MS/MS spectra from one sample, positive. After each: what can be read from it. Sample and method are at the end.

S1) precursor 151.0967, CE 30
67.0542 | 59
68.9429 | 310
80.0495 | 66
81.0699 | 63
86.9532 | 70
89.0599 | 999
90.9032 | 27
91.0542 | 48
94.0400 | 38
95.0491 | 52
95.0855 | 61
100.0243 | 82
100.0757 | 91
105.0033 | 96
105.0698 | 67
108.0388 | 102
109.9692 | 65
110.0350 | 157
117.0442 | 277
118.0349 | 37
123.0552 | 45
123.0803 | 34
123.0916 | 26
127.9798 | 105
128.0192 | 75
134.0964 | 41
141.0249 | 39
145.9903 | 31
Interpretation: C6H15O4+; most likely C6H14O4 as [M+H]+. No structure assigned. Confidence 0.98.
Peak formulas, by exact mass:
- 67.0542: C5H7+ (CH8O4 lost)
- 89.0599: C4H9O2+ (C2H6O2 lost)
Structure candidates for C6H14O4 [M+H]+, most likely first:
- Triethylene glycol, OCCOCCOCCO: 0.13
- not listed: 0.87

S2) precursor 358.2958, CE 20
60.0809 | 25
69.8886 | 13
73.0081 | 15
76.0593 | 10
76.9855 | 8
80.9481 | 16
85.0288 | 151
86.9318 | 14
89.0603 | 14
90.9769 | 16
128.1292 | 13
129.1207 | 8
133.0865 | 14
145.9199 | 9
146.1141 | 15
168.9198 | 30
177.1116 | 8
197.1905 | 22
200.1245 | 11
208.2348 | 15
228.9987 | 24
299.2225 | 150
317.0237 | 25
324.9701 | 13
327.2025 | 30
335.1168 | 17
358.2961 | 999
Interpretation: acylcarnitine; CAR 13:0; C20H39NO4; [M+H]+.
Peak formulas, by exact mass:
- 60.0809: C3H10N+
- 85.0288: C4H5O2+
- 197.1905: C13H25O+
- 299.2225: C17H31O4+ (C3H9N lost)
- 358.2961: precursor

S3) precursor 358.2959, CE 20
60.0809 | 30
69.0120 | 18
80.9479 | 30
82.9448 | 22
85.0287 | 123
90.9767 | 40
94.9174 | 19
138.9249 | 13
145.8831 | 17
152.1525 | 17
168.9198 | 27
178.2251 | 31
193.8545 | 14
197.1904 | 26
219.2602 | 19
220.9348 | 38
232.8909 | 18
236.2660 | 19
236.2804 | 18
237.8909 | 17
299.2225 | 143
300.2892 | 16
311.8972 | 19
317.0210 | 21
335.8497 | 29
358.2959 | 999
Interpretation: acylcarnitine; CAR 13:0; C20H39NO4; [M+H]+.
Peak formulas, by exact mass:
- 60.0809: C3H10N+
- 85.0287: C4H5O2+
- 197.1904: C13H25O+
- 299.2225: C17H31O4+ (C3H9N lost)
- 300.2892: C18H38NO2+ (C2H2O2 lost)
- 358.2959: precursor

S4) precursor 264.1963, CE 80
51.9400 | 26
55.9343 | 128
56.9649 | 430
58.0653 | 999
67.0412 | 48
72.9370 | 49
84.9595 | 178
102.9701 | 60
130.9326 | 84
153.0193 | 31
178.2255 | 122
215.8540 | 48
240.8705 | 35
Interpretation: C16H26NO2+; most likely C16H25NO2 as [M+H]+. No structure assigned. Confidence 0.94.
Peak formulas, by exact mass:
- 58.0653: C3H8N+
Structure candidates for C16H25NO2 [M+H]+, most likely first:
- Tramadol, COc1cccc(C2(O)CCCCC2CN(C)C)c1: 0.29
- Desvenlafaxine, CN(C)CC(c1ccc(O)cc1)C1(O)CCCCC1: 0.11
- CC1CCC(CN(C)C)C(O)(c2cccc(O)c2)C1: 0.04
- not listed: 0.56

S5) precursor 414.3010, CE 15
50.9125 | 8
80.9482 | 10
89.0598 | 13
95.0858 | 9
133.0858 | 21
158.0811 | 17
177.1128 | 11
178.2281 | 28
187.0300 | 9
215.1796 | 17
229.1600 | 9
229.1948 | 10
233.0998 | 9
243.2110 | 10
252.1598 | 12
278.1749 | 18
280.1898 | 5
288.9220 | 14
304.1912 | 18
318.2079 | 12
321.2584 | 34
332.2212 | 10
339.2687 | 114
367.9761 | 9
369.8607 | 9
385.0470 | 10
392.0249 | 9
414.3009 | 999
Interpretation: glycodeoxycholic acid, CC(CCC(=O)NCC(=O)O)C1CCC2C3CCC4CC(O)CCC4(C)C3CC(O)C12C or a close isomer (C26H43NO5, [M+H-2H2O]+). Likely class: Steroids and steroid derivatives. Confidence 0.93.
Peak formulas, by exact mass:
- 95.0858: C7H11+
- 158.0811: C7H12NO3+
- 215.1796: C16H23+
- 229.1600: C16H21O+
- 229.1948: C17H25+
- 243.2110: C18H27+
- 252.1598: C14H22NO3+
- 278.1749: C16H24NO3+
- 304.1912: C18H26NO3+
- 318.2079: C19H28NO3+ (C7H12 lost)
- 321.2584: C24H33+ (C2H7NO3 lost)
- 339.2687: C24H35O+ (C2H5NO2 lost)
- 414.3009: precursor
Structure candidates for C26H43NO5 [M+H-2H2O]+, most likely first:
- glycodeoxycholic acid, CC(CCC(=O)NCC(=O)O)C1CCC2C3CCC4CC(O)CCC4(C)C3CC(O)C12C: 0.45
- not listed: 0.55

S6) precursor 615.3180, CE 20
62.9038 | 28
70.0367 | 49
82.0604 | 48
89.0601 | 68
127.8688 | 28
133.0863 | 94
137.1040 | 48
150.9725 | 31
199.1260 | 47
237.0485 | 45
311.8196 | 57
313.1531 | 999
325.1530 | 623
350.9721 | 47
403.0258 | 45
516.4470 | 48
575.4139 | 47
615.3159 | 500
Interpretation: C33H44N4NaO6+; most likely C33H44N4O6 as [M+Na]+. No structure assigned. Confidence 0.96.
Peak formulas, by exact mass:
- 237.0485: C8H10N2NaO5+
- 313.1531: C16H22N2NaO3+
- 325.1530: C17H22N2NaO3+
- 615.3159: precursor
Structure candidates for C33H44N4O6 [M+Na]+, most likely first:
- Urobilinogen, CCC1=C(C)C(Cc2[nH]c(Cc3[nH]c(CC4NC(=O)C(C)=C4CC)c(C)c3CCC(=O)O)c(CCC(=O)O)c2C)NC1=O: 0.46
- CCC1=C(C)C(Cc2[nH]c(Cc3[nH]c(CC4NC(=O)C(CC)=C4C)c(C)c3CCC(=O)O)c(CCC(=O)O)c2C)NC1=O: 0.07
- not listed: 0.47

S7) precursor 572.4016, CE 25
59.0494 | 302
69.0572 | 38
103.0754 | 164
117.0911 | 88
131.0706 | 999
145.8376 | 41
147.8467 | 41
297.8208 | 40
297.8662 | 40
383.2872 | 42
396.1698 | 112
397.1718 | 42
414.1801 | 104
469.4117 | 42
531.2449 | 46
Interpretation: C27H58NO11+; most likely C27H54O11 as [M+NH4]+. No structure assigned. Confidence 0.95.
Peak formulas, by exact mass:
- 59.0494: C3H7O+
- 103.0754: C5H11O2+
- 117.0911: C6H13O2+
- 131.0706: C6H11O3+
Structure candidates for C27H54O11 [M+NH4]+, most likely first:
- CC(O)COC(C)COC(C)COC(C)COC(C)COC(C)COC(C)COC(C)COC(C)C(=O)O (in silico): 0.10
- CC(O)COC(C)COC(C)COC(C)C(=O)OC(C)COC(C)COC(C)COC(C)COC(C)CO: 0.08
- CC(O)COC(C)COC(C)COC(C)COC(C)COC(C)COC(C)COC(C)COCCC(=O)O: 0.07
- not listed: 0.75

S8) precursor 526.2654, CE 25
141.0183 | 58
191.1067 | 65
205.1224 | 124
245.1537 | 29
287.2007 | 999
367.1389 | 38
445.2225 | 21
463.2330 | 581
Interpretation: C26H40NO10+; most likely C26H36O10 as [M+NH4]+. No structure assigned. Likely class: Prenol lipids. Confidence 0.92.
Peak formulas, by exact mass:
- 141.0183: C6H5O4+
- 191.1067: C12H15O2+
- 205.1224: C13H17O2+
- 287.2007: C19H27O2+
- 463.2330: C25H35O8+ (CH5NO2 lost)

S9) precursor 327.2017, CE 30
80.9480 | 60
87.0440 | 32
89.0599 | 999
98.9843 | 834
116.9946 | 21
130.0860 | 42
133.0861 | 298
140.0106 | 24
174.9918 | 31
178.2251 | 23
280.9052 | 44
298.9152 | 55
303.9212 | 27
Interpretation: heptaethylene glycol, OCCOCCOCCOCCOCCOCCOCCO; C14H30O8, [M+H]+. No standard was run. Likely class: Organooxygen compounds. Confidence 0.94.
Peak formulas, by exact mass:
- 89.0599: C4H9O2+ (piece *CCOCCO)
- 133.0861: C6H13O3+ (piece *CCOCCOCCO)
Structure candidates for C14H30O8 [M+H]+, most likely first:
- heptaethylene glycol, OCCOCCOCCOCCOCCOCCOCCO: 0.94
- not listed: 0.06

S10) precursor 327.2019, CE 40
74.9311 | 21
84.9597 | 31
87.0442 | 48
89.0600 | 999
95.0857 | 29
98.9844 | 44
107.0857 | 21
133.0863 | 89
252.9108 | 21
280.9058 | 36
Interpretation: heptaethylene glycol, OCCOCCOCCOCCOCCOCCOCCO; C14H30O8, [M+H]+. No standard was run. Confidence 0.97.
Peak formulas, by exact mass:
- 87.0442: C4H7O2+
- 89.0600: C4H9O2+ (piece *CCOCCO)
- 133.0863: C6H13O3+ (piece *CCOCCOCCO)
Structure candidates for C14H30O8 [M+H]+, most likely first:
- heptaethylene glycol, OCCOCCOCCOCCOCCOCCOCCO: 0.97
- not listed: 0.03

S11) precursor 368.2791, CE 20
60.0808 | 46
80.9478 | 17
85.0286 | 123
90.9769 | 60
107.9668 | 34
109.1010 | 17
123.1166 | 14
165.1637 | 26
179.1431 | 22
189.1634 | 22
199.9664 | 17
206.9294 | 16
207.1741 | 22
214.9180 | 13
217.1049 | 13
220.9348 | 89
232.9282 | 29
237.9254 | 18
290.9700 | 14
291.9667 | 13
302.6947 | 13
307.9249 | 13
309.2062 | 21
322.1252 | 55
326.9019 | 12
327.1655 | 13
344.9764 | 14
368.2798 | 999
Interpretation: CAR 14:2, C21H37NO4, [M+H]+; acylcarnitine by its class-specific fragments.
Peak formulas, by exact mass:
- 60.0808: C3H10N+
- 85.0286: C4H5O2+
- 109.1010: C8H13+
- 123.1166: C9H15+
- 165.1637: C12H21+
- 179.1431: C12H19O+
- 189.1634: C14H21+
- 207.1741: C14H23O+
- 309.2062: C18H29O4+ (C3H9N lost)
- 368.2798: precursor

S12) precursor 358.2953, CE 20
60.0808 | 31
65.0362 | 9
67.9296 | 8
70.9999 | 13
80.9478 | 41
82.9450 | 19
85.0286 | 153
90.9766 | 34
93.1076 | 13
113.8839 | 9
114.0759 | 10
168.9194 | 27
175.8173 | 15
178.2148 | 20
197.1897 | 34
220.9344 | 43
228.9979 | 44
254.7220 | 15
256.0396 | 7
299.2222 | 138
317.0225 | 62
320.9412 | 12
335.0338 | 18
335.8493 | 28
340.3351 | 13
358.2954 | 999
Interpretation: Lipid: CAR 13:0 (C20H39NO4, [M+H]+). The spectrum gives chain length, not branching or attachment site.
Peak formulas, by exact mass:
- 60.0808: C3H10N+
- 85.0286: C4H5O2+
- 197.1897: C13H25O+
- 299.2222: C17H31O4+ (C3H9N lost)
- 358.2954: precursor

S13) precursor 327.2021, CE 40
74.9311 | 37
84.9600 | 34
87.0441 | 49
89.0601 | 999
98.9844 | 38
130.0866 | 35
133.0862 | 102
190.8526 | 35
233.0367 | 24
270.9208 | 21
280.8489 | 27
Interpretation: heptaethylene glycol, OCCOCCOCCOCCOCCOCCOCCO; C14H30O8, [M+H]+. No standard was run. Likely class: Organooxygen compounds. Confidence 0.97.
Peak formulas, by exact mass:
- 87.0441: C4H7O2+
- 89.0601: C4H9O2+ (piece *CCOCCO)
- 133.0862: C6H13O3+ (piece *CCOCCOCCO)
Structure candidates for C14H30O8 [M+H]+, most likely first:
- heptaethylene glycol, OCCOCCOCCOCCOCCOCCOCCO: 0.97
- not listed: 0.03

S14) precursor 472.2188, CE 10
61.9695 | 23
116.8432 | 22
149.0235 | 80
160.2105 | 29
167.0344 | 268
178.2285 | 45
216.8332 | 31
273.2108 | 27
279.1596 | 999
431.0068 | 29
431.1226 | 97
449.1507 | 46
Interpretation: C22H34NO10+; most likely C22H30O10 as [M+NH4]+. No structure assigned. Likely class: Organooxygen compounds. Confidence 0.91.
Peak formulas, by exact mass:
- 149.0235: C8H5O3+
- 167.0344: C8H7O4+
- 279.1596: C16H23O4+

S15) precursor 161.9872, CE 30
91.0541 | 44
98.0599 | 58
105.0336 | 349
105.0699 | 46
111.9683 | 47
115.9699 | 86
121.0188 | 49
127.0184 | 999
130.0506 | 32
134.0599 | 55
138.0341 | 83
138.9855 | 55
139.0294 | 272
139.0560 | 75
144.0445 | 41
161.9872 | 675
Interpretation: C6H6Cl2N+; most likely C6H5Cl2N as [M+H]+. No structure assigned. Likely class: Benzene and substituted derivatives. Confidence 0.97.
Peak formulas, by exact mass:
- 127.0184: C6H6ClN+•
- 161.9872: precursor
Structure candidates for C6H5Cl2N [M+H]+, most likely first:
- 3,4-dichloroaniline, Nc1ccc(Cl)c(Cl)c1: 0.27
- 3,5-Dichloroaniline, Nc1cc(Cl)cc(Cl)c1: 0.11
- not listed: 0.62

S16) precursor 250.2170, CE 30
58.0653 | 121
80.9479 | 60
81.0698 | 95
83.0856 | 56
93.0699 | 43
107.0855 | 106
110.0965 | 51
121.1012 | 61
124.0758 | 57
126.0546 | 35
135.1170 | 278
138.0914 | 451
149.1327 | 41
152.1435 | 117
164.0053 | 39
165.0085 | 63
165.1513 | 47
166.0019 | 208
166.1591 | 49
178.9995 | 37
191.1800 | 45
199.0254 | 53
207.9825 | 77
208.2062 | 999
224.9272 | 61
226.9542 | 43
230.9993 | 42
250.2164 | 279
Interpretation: The ion is C16H28NO+. Confidence 0.99.
Peak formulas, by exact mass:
- 58.0653: C3H8N+
- 81.0698: C6H9+
- 83.0856: C6H11+
- 93.0699: C7H9+
- 107.0855: C8H11+
- 110.0965: C7H12N+
- 121.1012: C9H13+
- 124.0758: C7H10NO+
- 135.1170: C10H15+
- 138.0914: C8H12NO+
- 149.1327: C11H17+
- 152.1435: C10H18N+ (C6H10O lost)
- 166.1591: C11H20N+ (C5H8O lost)
- 191.1800: C14H23+ (C2H5NO lost)
- 208.2062: C14H26N+ (C2H2O lost)
- 250.2164: precursor

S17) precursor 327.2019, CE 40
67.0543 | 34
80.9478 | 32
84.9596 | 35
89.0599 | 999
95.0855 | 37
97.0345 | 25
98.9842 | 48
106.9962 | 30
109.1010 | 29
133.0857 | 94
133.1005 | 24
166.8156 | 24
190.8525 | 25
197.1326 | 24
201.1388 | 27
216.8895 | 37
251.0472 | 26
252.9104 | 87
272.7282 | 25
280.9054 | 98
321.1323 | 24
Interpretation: heptaethylene glycol, OCCOCCOCCOCCOCCOCCOCCO; C14H30O8, [M+H]+. No standard was run. Likely class: Organooxygen compounds. Confidence 0.96.
Peak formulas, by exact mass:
- 89.0599: C4H9O2+ (piece *CCOCCO)
- 133.0857: C6H13O3+ (piece *CCOCCOCCO)
Structure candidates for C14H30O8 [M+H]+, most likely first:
- heptaethylene glycol, OCCOCCOCCOCCOCCOCCOCCO: 0.96
- not listed: 0.04

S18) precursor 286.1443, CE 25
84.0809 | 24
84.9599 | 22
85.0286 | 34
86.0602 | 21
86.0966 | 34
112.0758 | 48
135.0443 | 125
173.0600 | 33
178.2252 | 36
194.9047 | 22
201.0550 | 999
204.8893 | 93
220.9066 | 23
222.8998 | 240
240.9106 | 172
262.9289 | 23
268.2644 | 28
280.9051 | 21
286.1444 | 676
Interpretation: The ion is C17H20NO3+. Likely class: Benzodioxoles. Confidence 0.99.
Peak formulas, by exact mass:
- 112.0758: C6H10NO+
- 135.0443: C8H7O2+
- 201.0550: C12H9O3+ (C5H11N lost)
- 286.1444: precursor

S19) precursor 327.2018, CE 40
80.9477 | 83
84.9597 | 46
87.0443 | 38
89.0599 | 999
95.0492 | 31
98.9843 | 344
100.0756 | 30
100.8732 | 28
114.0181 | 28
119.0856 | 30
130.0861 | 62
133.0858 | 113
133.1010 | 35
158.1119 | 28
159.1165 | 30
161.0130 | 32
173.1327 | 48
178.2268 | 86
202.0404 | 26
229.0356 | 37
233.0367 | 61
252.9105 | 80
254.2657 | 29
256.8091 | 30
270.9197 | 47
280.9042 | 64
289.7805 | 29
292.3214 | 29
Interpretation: heptaethylene glycol, OCCOCCOCCOCCOCCOCCOCCO; C14H30O8, [M+H]+. No standard was run. Likely class: Organooxygen compounds. Confidence 0.95.
Peak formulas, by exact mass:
- 89.0599: C4H9O2+ (piece *CCOCCO)
- 133.0858: C6H13O3+ (piece *CCOCCOCCO)
- 173.1327: C13H17+
Structure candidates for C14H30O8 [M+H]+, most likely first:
- heptaethylene glycol, OCCOCCOCCOCCOCCOCCOCCO: 0.95
- not listed: 0.05

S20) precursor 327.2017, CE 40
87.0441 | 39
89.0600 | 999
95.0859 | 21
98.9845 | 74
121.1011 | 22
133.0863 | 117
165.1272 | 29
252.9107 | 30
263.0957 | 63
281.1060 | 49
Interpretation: heptaethylene glycol, OCCOCCOCCOCCOCCOCCOCCO; C14H30O8, [M+H]+. No standard was run. Likely class: Organooxygen compounds. Confidence 0.96.
Peak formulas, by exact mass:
- 89.0600: C4H9O2+ (piece *CCOCCO)
- 133.0863: C6H13O3+ (piece *CCOCCOCCO)
Structure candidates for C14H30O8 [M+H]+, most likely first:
- heptaethylene glycol, OCCOCCOCCOCCOCCOCCOCCO: 0.96
- not listed: 0.04

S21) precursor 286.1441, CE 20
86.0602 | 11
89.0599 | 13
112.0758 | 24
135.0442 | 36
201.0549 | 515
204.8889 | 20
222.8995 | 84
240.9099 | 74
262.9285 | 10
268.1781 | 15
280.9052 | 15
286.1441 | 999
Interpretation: The ion is C17H20NO3+. Likely class: Benzodioxoles. Confidence 0.99.
Peak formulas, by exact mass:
- 112.0758: C6H10NO+
- 135.0442: C8H7O2+
- 201.0549: C12H9O3+ (C5H11N lost)
- 286.1441: precursor

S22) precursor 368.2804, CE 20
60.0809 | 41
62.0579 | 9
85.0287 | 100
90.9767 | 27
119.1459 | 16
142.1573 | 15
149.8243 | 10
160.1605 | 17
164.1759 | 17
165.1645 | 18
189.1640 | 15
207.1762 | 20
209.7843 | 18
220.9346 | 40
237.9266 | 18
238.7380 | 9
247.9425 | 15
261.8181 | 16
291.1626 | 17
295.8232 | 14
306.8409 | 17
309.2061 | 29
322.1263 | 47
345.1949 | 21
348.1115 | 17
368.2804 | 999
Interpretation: Level 3: CAR 14:2 | C21H37NO4 | [M+H]+.
Peak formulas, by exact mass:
- 60.0809: C3H10N+
- 85.0287: C4H5O2+
- 165.1645: C12H21+
- 189.1640: C14H21+
- 309.2061: C18H29O4+ (C3H9N lost)
- 368.2804: precursor

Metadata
Study organism: Homo sapiens
Project: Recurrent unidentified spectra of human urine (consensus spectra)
